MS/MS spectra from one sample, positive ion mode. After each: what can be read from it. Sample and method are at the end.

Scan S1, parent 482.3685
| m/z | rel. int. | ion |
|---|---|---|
| 81.0705 | 14 | C6H9+ |
| 87.0445 | 3 |  |
| 97.0653 | 7 | C6H9O+ |
| 99.0809 | 30 | C6H11O+ |
| 101.0965 | 9 | C6H13O+ |
| 115.0756 | 40 | C6H11O2+ |
| 117.0913 | 15 | C6H13O2+ |
| 123.0803 | 2 |  |
| 157.1223 | 100 | C9H17O2+ |
| 175.1329 | 8 | C9H19O3+ |
| 215.1638 | 8 | C12H23O3+ |
| 233.1749 | 3 |  |
| 251.1847 | 2 |  |
| 465.3434 | 5 | C24H49O8+ (loss of NH3) |
Call: Likely formula C24H48O8 ([M+NH4]+, ion C24H52NO8+). (p = 0.99). RT = 581 s.
Candidates for C24H48O8 [M+NH4]+, with the chance of each: C=CCOCC(C)OCC(C)OCC(C)OCC(C)OCC(C)OCC(C)OCC(C)O (in silico): 16% | 1,5,9,13,17,21,25,29-octaoxacyclodotriacontane, C1COCCCOCCCOCCCOCCCOCCCOCCCOCCCOC1: 5% | CCC(C)(C)C(=O)OCCCOCCCOCCCOCCCOCCCOCCCO: 5% | something else: 74%

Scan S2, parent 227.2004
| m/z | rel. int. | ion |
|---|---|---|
| 81.0705 | 28 | C6H9+ |
| 83.0861 | 25 | C6H11+ |
| 85.0654 | 18 | C5H9O+ |
| 90.9772 | 21 |  |
| 93.0704 | 21 | C7H9+ |
| 95.0860 | 100 | C7H11+ |
| 107.0859 | 44 | C8H11+ |
| 109.1015 | 94 | C8H13+ |
| 121.1014 | 63 | C9H13+ |
| 123.1170 | 43 | C9H15+ |
| 135.1169 | 53 |  |
| 149.1325 | 52 | C11H17+ (loss of C3H10O2) |
| 151.1481 | 75 | C11H19+ (loss of C3H8O2) |
| 191.1794 | 63 | C14H23+ (loss of 2 H2O) |
Call: Composition C14H27O2+; not identified further. (p = 1.00). RT = 583 s

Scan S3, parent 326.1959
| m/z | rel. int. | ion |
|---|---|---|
| 95.0859 | 10 | C7H11+ |
| 97.0652 | 8 | C6H9O+ |
| 107.0858 | 8 | C8H11+ |
| 109.1015 | 6 | C8H13+ |
| 111.0807 | 100 | C7H11O+ |
| 119.0857 | 8 | C9H11+ |
| 121.1015 | 7 | C9H13+ |
| 123.1169 | 6 | C9H15+ |
| 151.1116 | 7 | C10H15O+ |
| 179.1066 | 16 | C11H15O2+ |
| 207.1015 | 36 | C12H15O3+ |
| 225.1121 | 11 | C12H17O4+ |
| 309.1690 | 7 | C17H25O5+ (loss of NH3) |
| 326.1992 | 10 | precursor |
Call: Best ion formula, uncertain: C17H28NO5+. (p = 0.88). RT = 585 s

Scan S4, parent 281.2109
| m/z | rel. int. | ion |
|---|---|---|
| 81.0704 | 62 | C6H9+ |
| 93.0703 | 45 | C7H9+ |
| 95.0860 | 99 | C7H11+ |
| 107.0858 | 82 | C8H11+ |
| 109.1015 | 100 | C8H13+ |
| 121.1013 | 61 | C9H13+ |
| 135.1169 | 64 | C10H15+ |
| 137.0961 | 43 | C9H13O+ |
| 147.1168 | 39 | C11H15+ |
| 149.1324 | 45 | C11H17+ |
| 151.1117 | 47 | C10H15O+ |
| 165.1274 | 44 |  |
| 227.1793 | 54 | C17H23+ (loss of 3 H2O) |
| 263.2004 | 95 | C17H27O2+ (loss of H2O) |
Call: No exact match. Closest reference: FA 18:2;O3 ([M+H-2H2O]+ 293.2111), shifted by -12.0000 (-C). Ion formula C17H29O3+. The scaffold is a hypothesis. RT = 586 s

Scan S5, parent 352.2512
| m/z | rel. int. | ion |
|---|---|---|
| 81.0705 | 16 | C6H9+ |
| 83.0862 | 6 | C6H11+ |
| 95.0860 | 21 | C7H11+ |
| 97.1014 | 4 | C7H13+ |
| 105.9959 | 10 | C2H4NO2S+ |
| 107.0856 | 5 | C8H11+ |
| 109.1015 | 18 | C8H13+ |
| 121.1015 | 6 | C9H13+ |
| 123.1170 | 9 | C9H15+ |
| 124.0064 | 59 | C2H6NO3S+ |
| 252.2684 | 13 | C17H34N+ (loss of H4O4S) |
| 317.2112 | 7 |  |
| 334.2410 | 100 | C17H36NO3S+ (loss of H2O) |
| 352.2520 | 30 | precursor |
Call: Likely formula C17H37NO4S ([M+H]+, ion C17H38NO4S+). (p = 0.96). RT = 587 s.
Candidates for C17H37NO4S [M+H]+, with the chance of each: Capnine, CC(C)CCCCCCCCCCCC(O)C(N)CS(=O)(=O)O: 30% | CCCCCCCCCCCCCCC(O)C(N)CS(=O)(=O)O (in silico): 8% | something else: 62%

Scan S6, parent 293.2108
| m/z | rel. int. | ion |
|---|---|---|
| 81.0704 | 59 | C6H9+ |
| 93.0703 | 45 | C7H9+ |
| 95.0860 | 78 | C7H11+ |
| 107.0859 | 66 | C8H11+ |
| 109.1015 | 100 | C8H13+ |
| 111.0443 | 33 | C6H7O2+ |
| 119.0857 | 38 | C9H11+ |
| 121.1014 | 77 | C9H13+ |
| 123.0806 | 39 | C8H11O+ |
| 133.1013 | 45 | C10H13+ |
| 137.0961 | 34 | C9H13O+ |
| 149.1324 | 72 | C11H17+ |
| 275.2008 | 94 | C18H27O2+ (loss of H2O) |
| 293.2109 | 45 | precursor |
Call: Composition C18H29O3+; not identified further. (p = 1.00). RT = 588 s

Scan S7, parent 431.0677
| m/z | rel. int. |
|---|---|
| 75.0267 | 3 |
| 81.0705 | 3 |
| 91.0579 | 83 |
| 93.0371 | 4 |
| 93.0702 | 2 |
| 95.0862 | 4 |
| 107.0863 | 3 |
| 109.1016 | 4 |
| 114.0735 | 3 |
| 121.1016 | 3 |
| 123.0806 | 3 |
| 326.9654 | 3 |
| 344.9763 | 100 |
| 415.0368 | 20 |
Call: Unknown. RT = 588 s

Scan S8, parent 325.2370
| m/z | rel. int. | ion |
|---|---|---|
| 81.0704 | 20 | C6H9+ |
| 95.0860 | 35 | C7H11+ |
| 107.0859 | 21 | C8H11+ |
| 109.1014 | 58 | C8H13+ |
| 121.1014 | 27 | C9H13+ |
| 123.1170 | 19 | C9H15+ |
| 125.0962 | 25 | C8H13O+ |
| 135.1169 | 17 | C10H15+ |
| 139.0753 | 30 | C8H11O2+ |
| 149.1324 | 24 | C11H17+ |
| 151.1482 | 18 | C11H19+ |
| 195.1379 | 100 | C12H19O2+ |
| 289.2163 | 18 | C19H29O2+ (loss of 2 H2O) |
| 307.1705 | 16 |  |
Call: Likely formula C19H32O4 ([M+H]+, ion C19H33O4+). (p = 0.82). RT = 589 s

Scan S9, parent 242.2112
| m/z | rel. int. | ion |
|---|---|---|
| 81.0704 | 55 | C6H9+ |
| 83.0861 | 43 | C6H11+ |
| 95.0860 | 100 | C7H11+ |
| 97.1016 | 58 | C7H13+ |
| 107.0858 | 16 | C8H11+ |
| 109.1015 | 55 | C8H13+ |
| 119.0858 | 16 | C9H11+ |
| 121.1014 | 19 | C9H13+ |
| 123.1170 | 36 | C9H15+ |
| 133.1012 | 34 | C10H13+ |
| 147.1170 | 20 | C11H15+ (loss of C3H13NO2) |
| 189.1638 | 78 | C14H21+ (loss of 2 H2O + NH3) |
| 207.1744 | 32 | C14H23O+ (loss of H2O + NH3) |
| 242.2118 | 42 | precursor |
Call: Composition C14H28NO2+; not identified further. (p = 1.00). RT = 590 s

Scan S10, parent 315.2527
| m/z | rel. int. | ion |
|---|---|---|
| 81.0705 | 45 | C6H9+ |
| 95.0860 | 57 | C7H11+ |
| 109.1015 | 100 | C8H13+ |
| 121.1014 | 55 | C9H13+ |
| 123.1170 | 60 | C9H15+ |
| 149.0962 | 50 | C10H13O+ |
| 167.0703 | 49 |  |
| 191.1066 | 91 |  |
| 219.1013 | 43 |  |
| 223.1325 | 41 |  |
| 251.1261 | 43 |  |
| 269.1380 | 61 |  |
| 269.2475 | 54 | C17H33O2+ (loss of CH2O2) |
| 279.2316 | 41 | C18H31O2+ (loss of 2 H2O) |
Call: Composition C18H35O4+; not identified further. (p = 1.00). RT = 590 s

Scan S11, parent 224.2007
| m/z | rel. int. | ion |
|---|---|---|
| 81.0704 | 94 | C6H9+ |
| 83.0861 | 29 | C6H11+ |
| 93.0703 | 23 | C7H9+ |
| 95.0859 | 100 | C7H11+ |
| 107.0858 | 32 | C8H11+ |
| 109.1014 | 88 | C8H13+ |
| 119.0857 | 39 | C9H11+ |
| 123.1170 | 58 | C9H15+ |
| 133.1012 | 57 |  |
| 147.1167 | 29 | C11H15+ (loss of C3H11NO) |
| 165.1637 | 25 | C12H21+ (loss of C2H5NO) |
| 189.1637 | 96 | C14H21+ (loss of H2O + NH3) |
| 207.1742 | 41 | C14H23O+ (loss of NH3) |
| 224.2007 | 47 | precursor |
Call: Composition C14H26NO+; not identified further. (p = 0.98). RT = 590 s

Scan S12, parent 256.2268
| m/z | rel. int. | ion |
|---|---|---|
| 81.0704 | 55 | C6H9+ |
| 83.0860 | 17 | C6H11+ |
| 95.0859 | 58 | C7H11+ |
| 107.0858 | 20 | C8H11+ |
| 109.1014 | 62 | C8H13+ |
| 114.0915 | 16 | C6H12NO+ |
| 119.0857 | 28 | C9H11+ |
| 123.1169 | 43 | C9H15+ |
| 133.1012 | 43 | C10H13+ |
| 147.1167 | 21 |  |
| 165.1637 | 19 | C12H21+ (loss of C3H9NO2) |
| 189.1636 | 100 | C14H21+ (loss of CH9NO2) |
| 207.1742 | 48 | C14H23O+ (loss of CH7NO) |
| 224.2007 | 79 | C14H26NO+ (loss of CH4O) |
Call: Composition C15H30NO2+; not identified further. (p = 1.00). RT = 590 s

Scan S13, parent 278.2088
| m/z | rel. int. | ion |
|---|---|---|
| 79.0548 | 7 | C6H7+ |
| 81.0704 | 29 | C6H9+ |
| 93.0703 | 10 | C7H9+ |
| 95.0860 | 29 | C7H11+ |
| 107.0859 | 9 | C8H11+ |
| 109.1015 | 15 | C8H13+ |
| 121.1013 | 12 | C9H13+ |
| 123.1170 | 7 | C9H15+ |
| 135.1168 | 10 | C10H15+ |
| 149.1325 | 7 | C11H17+ |
| 163.1480 | 9 | C12H19+ |
| 243.2106 | 14 |  |
| 261.2211 | 20 |  |
| 278.2090 | 100 | precursor |
Call: Composition C15H29NNaO2+; not identified further. Another ion of the same compound would help confirm this. (p = 0.98). RT = 591 s

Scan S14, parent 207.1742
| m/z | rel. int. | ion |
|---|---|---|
| 81.0704 | 27 | C6H9+ |
| 93.0703 | 24 | C7H9+ |
| 95.0860 | 47 | C7H11+ |
| 107.0859 | 41 | C8H11+ |
| 109.1016 | 25 | C8H13+ (loss of C6H10O) |
| 119.0856 | 39 | C9H11+ (loss of C5H12O) |
| 121.1014 | 26 | C9H13+ (loss of C5H10O) |
| 123.1168 | 22 | C9H15+ (loss of C5H8O) |
| 133.1012 | 40 | C10H13+ (loss of C4H10O) |
| 147.1167 | 34 | C11H15+ (loss of C3H8O) |
| 149.1324 | 24 | C11H17+ (loss of C3H6O) |
| 165.1273 | 19 | C11H17O+ (loss of C3H6) |
| 189.1637 | 77 | C14H21+ (loss of H2O) |
| 207.1740 | 100 | precursor |
Call: Composition C14H23O+; not identified further. (p = 1.00) Possibly an in-source product of S9. RT = 591 s

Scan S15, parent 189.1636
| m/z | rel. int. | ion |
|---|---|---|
| 81.0706 | 16 | C6H9+ |
| 91.0548 | 15 | C7H7+ (loss of C7H14) |
| 95.0859 | 24 | C7H11+ (loss of C7H10) |
| 105.0703 | 37 | C8H9+ (loss of C6H12) |
| 106.9051 | 21 |  |
| 107.0859 | 19 | C8H11+ (loss of C6H10) |
| 119.0856 | 50 | C9H11+ (loss of C5H10) |
| 133.1012 | 75 | C10H13+ (loss of C4H8) |
| 143.0853 | 12 |  |
| 147.1167 | 32 | C11H15+ (loss of C3H6) |
| 147.9307 | 11 |  |
| 161.1326 | 20 | C12H17+ (loss of C2H4) |
| 171.1169 | 16 |  |
| 189.1636 | 100 | precursor |
Call: Composition C14H21+; not identified further. (p = 1.00). RT = 591 s

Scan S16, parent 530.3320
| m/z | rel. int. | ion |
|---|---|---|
| 81.0705 | 52 | C6H9+ |
| 95.0860 | 75 | C7H11+ |
| 105.0702 | 52 | C8H9+ |
| 109.1015 | 61 | C8H13+ |
| 119.0858 | 59 | C9H11+ |
| 133.1012 | 61 | C10H13+ |
| 147.1168 | 61 | C11H15+ |
| 159.1170 | 59 | C12H15+ |
| 161.1325 | 97 | C12H17+ |
| 171.1168 | 48 | C13H15+ |
| 175.1482 | 72 | C13H19+ |
| 241.1950 | 97 | C18H25+ |
| 259.2056 | 100 |  |
| 359.0284 | 94 |  |
Call: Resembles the [M+NH4]+ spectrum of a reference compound (C=C1C(OC2OC(CO)C(O)C(O)C2O)CC2C(C)(C)C(O)CCC2(C)C1CCC(C)=CCO, m/z 502.3374); the precursor differs by +CO. Likely C27H44O9, observed as [M+NH4]+. The link is tentative. RT = 592 s

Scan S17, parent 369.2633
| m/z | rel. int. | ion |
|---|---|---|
| 81.0704 | 60 | C6H9+ |
| 95.0860 | 100 | C7H11+ |
| 105.0702 | 53 | C8H9+ |
| 107.0858 | 81 | C8H11+ |
| 109.1015 | 94 | C8H13+ |
| 119.0857 | 58 | C9H11+ |
| 121.1013 | 57 | C9H13+ |
| 133.1012 | 66 | C10H13+ |
| 147.1167 | 55 | C11H15+ |
| 159.1167 | 65 | C12H15+ |
| 199.1481 | 53 | C15H19+ |
| 213.1636 | 70 |  |
| 305.2471 | 62 | C20H33O2+ (loss of CH2O2 + H2O) |
| 333.2419 | 58 | C21H33O3+ (loss of 2 H2O) |
Call: Composition C21H37O5+; not identified further. (p = 0.99). RT = 592 s

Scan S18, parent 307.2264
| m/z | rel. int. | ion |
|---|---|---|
| 81.0704 | 44 | C6H9+ |
| 83.0861 | 25 | C6H11+ |
| 95.0860 | 74 | C7H11+ |
| 107.0858 | 43 | C8H11+ |
| 109.0651 | 30 | C7H9O+ |
| 109.1015 | 100 | C8H13+ |
| 121.1013 | 58 | C9H13+ |
| 123.1170 | 46 | C9H15+ |
| 133.1012 | 26 | C10H13+ |
| 135.1170 | 29 | C10H15+ |
| 137.0961 | 25 | C9H13O+ |
| 149.1324 | 51 | C11H17+ |
| 289.2167 | 26 | C19H29O2+ (loss of H2O) |
| 307.2271 | 98 | precursor |
Call: Composition C19H31O3+; not identified further. (p = 1.00). RT = 592 s

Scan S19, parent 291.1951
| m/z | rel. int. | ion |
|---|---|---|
| 81.0704 | 7 | C6H9+ |
| 91.0547 | 10 | C7H7+ |
| 95.0860 | 10 | C7H11+ |
| 107.0858 | 9 | C8H11+ |
| 109.0651 | 12 | C7H9O+ |
| 109.1015 | 8 | C8H13+ |
| 119.0858 | 8 | C9H11+ |
| 121.1014 | 9 | C9H13+ |
| 123.0807 | 11 | C8H11O+ |
| 135.0805 | 15 | C9H11O+ |
| 151.0753 | 7 | C9H11O2+ |
| 191.1430 | 100 | C13H19O+ |
| 273.1847 | 11 | C18H25O2+ (loss of H2O) |
| 291.1949 | 20 | precursor |
Call: Composition C18H27O3+; not identified further. (p = 1.00). RT = 594 s

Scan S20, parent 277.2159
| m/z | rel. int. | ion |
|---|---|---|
| 81.0704 | 47 | C6H9+ |
| 93.0703 | 39 | C7H9+ |
| 95.0859 | 59 | C7H11+ |
| 107.0858 | 56 | C8H11+ |
| 109.1015 | 100 | C8H13+ |
| 119.0858 | 30 | C9H11+ |
| 121.1014 | 59 | C9H13+ |
| 123.0807 | 32 | C8H11O+ |
| 135.1167 | 36 | C10H15+ |
| 137.0961 | 95 | C9H13O+ |
| 151.1118 | 58 | C10H15O+ |
| 189.0733 | 48 |  |
| 259.2048 | 38 |  |
| 277.2141 | 75 | precursor |
Call: Composition C18H29O2+; not identified further. (p = 1.00). RT = 595 s

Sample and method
Source given for the study: environmental samples
MS platform: Q Exactive
Method: C18 reverse phase, Q Exactive
Setting: nearshore
Extract: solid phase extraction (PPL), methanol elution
Material: seawater dissolved organic matter
Depth (m): 12
Data set: DOM samples from Aruba 2019
